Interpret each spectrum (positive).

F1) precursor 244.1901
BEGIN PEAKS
[95.990,0.119]
[144.946,0.108]
[163.147,0.408] "C12H19+ loss of CH7NO3"
[176.057,0.118]
[180.174,0.555] "C12H22N+ loss of CH2O2 + H2O"
[198.184,0.215] "C12H24NO+ loss of CH2O2"
[217.745,0.122]
[226.180,1.000] "C13H24NO2+ loss of H2O"
[226.276,0.114]
END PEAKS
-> Ion C13H26NO3+, likely [M+H]+ of C13H25NO3; structure open. Confidence 0.93. Eluted at 11.8 min.
Candidates for C13H25NO3 [M+H]+, with the chance of each: 13-amino-13-oxotridecanoic acid, NC(=O)CCCCCCCCCCCC(=O)O (in silico) (0.08); N-Undecanoylglycine, CCCCCCCCCCC(=O)NCC(=O)O (0.05); NCCCC(=O)CCCCCCCCC(=O)O (in silico) (0.04); something else (0.83)

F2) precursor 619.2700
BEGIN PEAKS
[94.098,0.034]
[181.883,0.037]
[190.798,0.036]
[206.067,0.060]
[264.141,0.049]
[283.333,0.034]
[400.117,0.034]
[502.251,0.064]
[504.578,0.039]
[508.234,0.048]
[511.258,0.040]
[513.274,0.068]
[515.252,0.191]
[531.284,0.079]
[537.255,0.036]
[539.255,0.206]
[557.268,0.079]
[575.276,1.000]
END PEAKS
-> No confident match or formula. Eluted at 11.9 min.

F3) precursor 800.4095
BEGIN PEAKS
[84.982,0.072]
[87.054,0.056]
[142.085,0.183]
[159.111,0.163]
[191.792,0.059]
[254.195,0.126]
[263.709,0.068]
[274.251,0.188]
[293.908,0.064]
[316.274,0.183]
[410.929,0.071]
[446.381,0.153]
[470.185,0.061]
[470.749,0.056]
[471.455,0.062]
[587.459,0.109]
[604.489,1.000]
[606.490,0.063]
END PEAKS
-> Unassigned. Eluted at 12.4 min.

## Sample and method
Source given for the study: environmental samples
Acquired on: Q Exactive
Preparation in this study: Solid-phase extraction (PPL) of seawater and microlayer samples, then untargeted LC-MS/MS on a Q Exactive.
Run details: material: sea surface microlayer; setting: seaspray mesocosm; extract: solid-phase extraction (PPL)
Data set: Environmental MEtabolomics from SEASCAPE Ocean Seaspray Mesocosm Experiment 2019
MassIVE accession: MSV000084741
